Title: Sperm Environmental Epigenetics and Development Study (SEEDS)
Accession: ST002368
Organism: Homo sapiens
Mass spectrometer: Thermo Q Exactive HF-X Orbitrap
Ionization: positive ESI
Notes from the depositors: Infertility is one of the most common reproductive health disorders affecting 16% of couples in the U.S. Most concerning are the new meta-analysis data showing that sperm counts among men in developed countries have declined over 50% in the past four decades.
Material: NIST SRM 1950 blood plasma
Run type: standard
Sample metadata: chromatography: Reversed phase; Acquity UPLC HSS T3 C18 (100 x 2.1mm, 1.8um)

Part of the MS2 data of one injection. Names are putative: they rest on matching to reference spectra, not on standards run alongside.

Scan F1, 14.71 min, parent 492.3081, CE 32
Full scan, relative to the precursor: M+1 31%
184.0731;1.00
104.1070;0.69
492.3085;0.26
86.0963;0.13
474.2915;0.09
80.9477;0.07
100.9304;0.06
lysophosphatidylcholine; LPC 16:2; C24H46NO7P; [M+H]+.

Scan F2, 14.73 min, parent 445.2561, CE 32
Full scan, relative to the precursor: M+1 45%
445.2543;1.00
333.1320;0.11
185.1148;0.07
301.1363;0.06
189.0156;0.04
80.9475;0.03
Fragment formulas: 333.1320 C16H22NaO6+, 185.1148 C8H18NaO3+. Likely formula C24H38O6 ([M+Na]+, ion C24H38NaO6+).

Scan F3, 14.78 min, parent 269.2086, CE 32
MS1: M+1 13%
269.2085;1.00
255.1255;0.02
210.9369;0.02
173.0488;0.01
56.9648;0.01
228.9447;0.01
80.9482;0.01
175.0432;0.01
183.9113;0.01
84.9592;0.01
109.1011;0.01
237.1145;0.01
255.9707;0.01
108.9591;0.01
Unknown.

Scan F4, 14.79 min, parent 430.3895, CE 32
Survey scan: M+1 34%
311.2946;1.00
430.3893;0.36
Composition C25H52NO4+; not identified further. Likely class: Fatty Acyls.

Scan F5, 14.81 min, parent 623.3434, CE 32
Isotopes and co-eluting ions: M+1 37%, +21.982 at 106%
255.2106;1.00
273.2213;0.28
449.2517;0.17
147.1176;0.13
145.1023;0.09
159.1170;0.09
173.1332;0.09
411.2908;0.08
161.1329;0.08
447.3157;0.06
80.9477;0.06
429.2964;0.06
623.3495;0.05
Likely formula C33H50O11 ([M+H]+, ion C33H51O11+).
Structure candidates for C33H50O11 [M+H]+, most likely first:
- 0.14 CC1C2C(CC3C4CCC5CC(OC6OC(C(=O)O)C(O)C(O)C6O)CCC5(C)C4CCC32C)OC12CCC(C(=O)O)CO2 (in silico)
- 0.86 something else

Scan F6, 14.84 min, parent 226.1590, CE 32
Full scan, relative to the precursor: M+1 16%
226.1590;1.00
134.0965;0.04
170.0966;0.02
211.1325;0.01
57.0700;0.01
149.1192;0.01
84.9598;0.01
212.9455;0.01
Fragments: 170.0966 C12H12N+, 134.0965 C9H12N+, 57.0700 C4H9+. Composition C16H20N+; not identified further.

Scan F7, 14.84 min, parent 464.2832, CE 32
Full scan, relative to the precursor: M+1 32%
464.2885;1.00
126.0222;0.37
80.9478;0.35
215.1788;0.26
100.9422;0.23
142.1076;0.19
No annotation.

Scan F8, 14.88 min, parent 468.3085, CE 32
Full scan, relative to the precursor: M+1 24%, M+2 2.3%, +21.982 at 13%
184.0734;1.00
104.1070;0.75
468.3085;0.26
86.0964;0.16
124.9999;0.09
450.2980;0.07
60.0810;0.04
Fragments: 184.0734 C5H15NO4P+, 104.1070 C5H14NO+, 86.0964 C5H12N+. [M+H]+ of LPC 14:0, C22H46NO7P (rule-based lipid annotation).

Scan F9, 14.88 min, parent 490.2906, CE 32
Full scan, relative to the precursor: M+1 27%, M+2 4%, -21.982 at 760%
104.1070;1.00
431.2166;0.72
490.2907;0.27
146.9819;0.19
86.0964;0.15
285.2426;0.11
Losses: C3H9N (trimethylamine) to 431.2166. Characteristic ions: 104.1070 choline. [M+Na]+ of LPC 14:0, C22H46NO7P; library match, given at the level the spectrum supports. Branching and the place of the chain on the backbone are not determined.

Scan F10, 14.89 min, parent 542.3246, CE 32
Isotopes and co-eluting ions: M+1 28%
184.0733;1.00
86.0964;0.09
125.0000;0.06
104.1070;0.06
lysophosphatidylcholine; LPC 20:5; C28H48NO7P; [M+H]+. Double-bond position and branching are not determined.

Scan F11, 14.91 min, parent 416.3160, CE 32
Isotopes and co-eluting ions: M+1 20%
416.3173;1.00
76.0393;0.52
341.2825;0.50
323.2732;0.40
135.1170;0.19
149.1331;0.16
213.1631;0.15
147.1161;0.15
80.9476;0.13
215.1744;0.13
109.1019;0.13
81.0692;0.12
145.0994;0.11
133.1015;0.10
[M+H-H2O]+ of C26H43NO4: Glycolithocholic acid, CC(CCC(=O)NCC(=O)O)C1CCC2C3CCC4CC(O)CCC4(C)C3CCC12C, or an isomer much like it. Likely class: Steroids and steroid derivatives.
Structure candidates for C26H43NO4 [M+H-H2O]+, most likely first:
- 0.38 Glycolithocholic acid, CC(CCC(=O)NCC(=O)O)C1CCC2C3CCC4CC(O)CCC4(C)C3CCC12C
- 0.62 something else

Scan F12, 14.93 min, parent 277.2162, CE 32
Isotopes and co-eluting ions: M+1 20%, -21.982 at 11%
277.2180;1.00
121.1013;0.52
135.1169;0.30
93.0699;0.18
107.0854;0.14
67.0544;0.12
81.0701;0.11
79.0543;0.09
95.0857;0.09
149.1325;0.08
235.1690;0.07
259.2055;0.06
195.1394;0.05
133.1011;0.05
Composition C18H29O2+; not identified further.

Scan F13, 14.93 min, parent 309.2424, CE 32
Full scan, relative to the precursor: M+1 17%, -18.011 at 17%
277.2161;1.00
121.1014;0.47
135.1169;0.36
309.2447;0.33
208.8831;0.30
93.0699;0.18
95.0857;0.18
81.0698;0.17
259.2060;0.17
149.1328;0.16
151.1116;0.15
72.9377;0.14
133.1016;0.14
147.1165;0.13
Composition C19H33O3+; not identified further. Likely class: Fatty Acyls.

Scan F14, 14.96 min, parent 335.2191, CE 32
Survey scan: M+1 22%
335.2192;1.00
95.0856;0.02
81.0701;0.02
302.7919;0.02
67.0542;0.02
Composition C18H32NaO4+; not identified further. This ion alone may not settle the call.

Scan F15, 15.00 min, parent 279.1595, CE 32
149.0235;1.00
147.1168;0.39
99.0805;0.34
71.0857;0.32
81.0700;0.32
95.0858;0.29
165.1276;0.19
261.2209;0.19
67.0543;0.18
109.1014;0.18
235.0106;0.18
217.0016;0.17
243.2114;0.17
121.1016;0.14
Likely formula C16H22O4 ([M+H]+, ion C16H23O4+).
Structure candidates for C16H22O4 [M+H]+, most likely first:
- 0.17 Dibutyl phthalate, CCCCOC(=O)c1ccccc1C(=O)OCCCC
- 0.03 Diisobutyl phthalate, CC(C)COC(=O)c1ccccc1C(=O)OCC(C)C
- 0.80 something else

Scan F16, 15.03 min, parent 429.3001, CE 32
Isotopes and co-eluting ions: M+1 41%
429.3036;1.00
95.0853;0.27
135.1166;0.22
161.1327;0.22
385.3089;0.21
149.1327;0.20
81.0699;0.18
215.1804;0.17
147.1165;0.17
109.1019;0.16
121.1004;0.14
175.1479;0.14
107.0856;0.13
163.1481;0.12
No confident match or formula.

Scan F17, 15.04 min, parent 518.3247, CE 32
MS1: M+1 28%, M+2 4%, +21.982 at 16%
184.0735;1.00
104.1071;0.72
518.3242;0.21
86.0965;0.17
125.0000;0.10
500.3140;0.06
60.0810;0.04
Lipid: LPC 18:3 (C26H48NO7P, [M+H]+). Double-bond position and branching are not determined.

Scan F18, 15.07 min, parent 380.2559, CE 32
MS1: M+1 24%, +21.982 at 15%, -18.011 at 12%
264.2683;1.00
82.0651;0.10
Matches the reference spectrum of SPBP 18:1;O2: C18H38NO5P, ion [M+H]+. Only the carbons, unsaturation and extra oxygens of the chain are known.

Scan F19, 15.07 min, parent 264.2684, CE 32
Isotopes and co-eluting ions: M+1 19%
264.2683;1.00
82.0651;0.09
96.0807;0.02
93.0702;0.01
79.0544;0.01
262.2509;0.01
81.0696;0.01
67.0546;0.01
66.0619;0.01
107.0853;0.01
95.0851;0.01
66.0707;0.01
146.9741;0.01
Composition C18H34N+; not identified further.

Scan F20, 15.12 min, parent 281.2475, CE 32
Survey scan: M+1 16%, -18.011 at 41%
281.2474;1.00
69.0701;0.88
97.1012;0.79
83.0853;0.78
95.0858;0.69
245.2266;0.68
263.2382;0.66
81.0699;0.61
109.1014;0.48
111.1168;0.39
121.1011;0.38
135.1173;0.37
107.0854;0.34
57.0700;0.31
Composition C18H33O2+; not identified further.

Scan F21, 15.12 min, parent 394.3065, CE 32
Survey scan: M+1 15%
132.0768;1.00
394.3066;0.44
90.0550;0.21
Likely formula C22H39N3O3 ([M+H]+, ion C22H40N3O3+).

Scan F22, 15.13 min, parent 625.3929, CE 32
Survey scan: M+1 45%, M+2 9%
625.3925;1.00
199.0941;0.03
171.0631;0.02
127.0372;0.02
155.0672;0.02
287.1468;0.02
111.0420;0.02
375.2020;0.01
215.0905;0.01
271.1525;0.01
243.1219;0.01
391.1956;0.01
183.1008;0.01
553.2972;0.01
Likely formula C32H58O10 ([M+Na]+, ion C32H58NaO10+).
Structure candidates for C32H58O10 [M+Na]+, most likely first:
- 0.48 Igepal CA, CC(C)(C)CC(C)(C)c1ccc(OCCOCCOCCOCCOCCOCCOCCOCCOCCO)cc1
- 0.04 CCCCCCCCc1ccccc1OCCOCCOCCOCCOCCOCCOCCOCCOCCO
- 0.48 something else

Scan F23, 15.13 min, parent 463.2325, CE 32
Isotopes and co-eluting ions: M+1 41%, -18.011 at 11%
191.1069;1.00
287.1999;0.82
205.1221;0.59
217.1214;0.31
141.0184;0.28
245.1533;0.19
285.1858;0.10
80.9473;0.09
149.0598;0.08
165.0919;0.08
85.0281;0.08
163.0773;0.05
Fragments: 287.1999 C19H27O2+, 205.1221 C13H17O2+, 191.1069 C12H15O2+, 141.0184 C6H5O4+. Composition C25H35O8+; not identified further.

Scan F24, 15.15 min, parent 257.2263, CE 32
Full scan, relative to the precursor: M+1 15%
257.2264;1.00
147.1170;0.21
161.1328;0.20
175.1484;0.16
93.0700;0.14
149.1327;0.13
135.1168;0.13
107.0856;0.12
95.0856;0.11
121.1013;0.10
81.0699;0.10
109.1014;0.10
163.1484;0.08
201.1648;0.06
Composition C19H29+; not identified further. Likely class: Steroids and steroid derivatives.
Structure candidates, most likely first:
- 0.08 Androstane-3,17-diol, CC12CCC3C(CCC4CC(O)CCC43C)C1CCC2O as [M+H-2H2O]+
- 0.08 CC12CCCC1C1CC=C3CC(O)CCC3(C)C1CC2 as [M+H-H2O]+
- 0.08 CC12CCCC=C1CCC1C2CCC2(C)C(O)CCC12 as [M+H-H2O]+
- 0.76 something else

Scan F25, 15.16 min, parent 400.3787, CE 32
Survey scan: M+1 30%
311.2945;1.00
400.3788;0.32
Likely formula C24H50NO3 ([M]+, ion C24H50NO3+).
Structure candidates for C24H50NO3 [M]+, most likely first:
- 0.49 2-hydroxyethyl-dimethyl-(2-octadecanoyloxyethyl)azanium, CCCCCCCCCCCCCCCCCC(=O)OCC[N+](C)(C)CCO
- 0.51 something else

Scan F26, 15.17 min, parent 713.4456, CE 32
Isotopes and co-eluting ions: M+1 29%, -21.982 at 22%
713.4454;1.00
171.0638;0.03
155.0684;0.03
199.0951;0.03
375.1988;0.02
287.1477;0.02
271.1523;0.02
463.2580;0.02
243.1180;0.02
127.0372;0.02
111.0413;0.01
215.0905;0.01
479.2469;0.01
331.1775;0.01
Likely formula C36H66O12 ([M+Na]+, ion C36H66NaO12+).
Structure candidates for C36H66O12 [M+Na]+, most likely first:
- 0.51 Octoxynol-11, CC(C)(C)CC(C)(C)c1ccc(OCCOCCOCCOCCOCCOCCOCCOCCOCCOCCOCCO)cc1
- 0.49 something else

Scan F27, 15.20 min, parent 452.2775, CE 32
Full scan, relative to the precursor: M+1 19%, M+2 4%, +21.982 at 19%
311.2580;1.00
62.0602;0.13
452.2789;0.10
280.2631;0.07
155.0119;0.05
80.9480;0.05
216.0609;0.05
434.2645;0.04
lysophosphatidylethanolamine; LPE 16:1; C21H42NO7P; [M+H]+. Double-bond position and branching are not determined.

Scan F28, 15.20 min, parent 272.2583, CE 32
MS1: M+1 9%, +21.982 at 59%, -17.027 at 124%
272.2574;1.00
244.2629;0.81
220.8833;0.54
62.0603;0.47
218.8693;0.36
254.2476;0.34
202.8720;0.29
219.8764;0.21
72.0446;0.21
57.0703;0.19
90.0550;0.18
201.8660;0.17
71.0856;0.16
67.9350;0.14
Fragment formulas: 254.2476 C16H32NO+, 244.2629 C15H34NO+, 72.0446 C3H6NO+, 62.0603 C2H8NO+. Level 3: NAE 14:0 | C16H33NO2 | [M+H]+.

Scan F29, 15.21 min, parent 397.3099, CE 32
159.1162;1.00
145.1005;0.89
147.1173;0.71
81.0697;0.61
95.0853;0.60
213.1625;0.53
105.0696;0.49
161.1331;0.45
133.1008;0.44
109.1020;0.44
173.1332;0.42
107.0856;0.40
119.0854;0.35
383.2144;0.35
Assigned ions: 159.1162 C12H15+, 147.1173 C11H15+, 145.1005 C11H13+. Composition C27H41O2+; not identified further. Likely class: Steroids and steroid derivatives.
Structure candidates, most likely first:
- 0.22 3beta,7alpha-Dihydroxy-5-cholestenoate, CC(CCCC(C)C1CCC2C3C(O)C=C4CC(O)CCC4(C)C3CCC12C)C(=O)O as [M+H-2H2O]+
- 0.04 CC(CCCC(C)C1CCC2C3C=CC4=CC(O)CCC4(C)C3CCC12C)C(=O)O as [M+H-H2O]+
- 0.04 3beta,4beta-dihydroxycholest-5-en-26-oate, CC(CCCC(C)C1CCC2C3CC=C4C(O)C(O)CCC4(C)C3CCC12C)C(=O)O as [M+H-2H2O]+
- 0.70 something else

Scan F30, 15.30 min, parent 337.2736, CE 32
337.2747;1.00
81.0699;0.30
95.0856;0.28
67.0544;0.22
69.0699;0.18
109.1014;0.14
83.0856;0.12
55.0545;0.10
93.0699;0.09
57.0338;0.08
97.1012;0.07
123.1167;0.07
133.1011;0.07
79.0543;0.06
Composition C21H37O3+; not identified further. May be an in-source fragment.
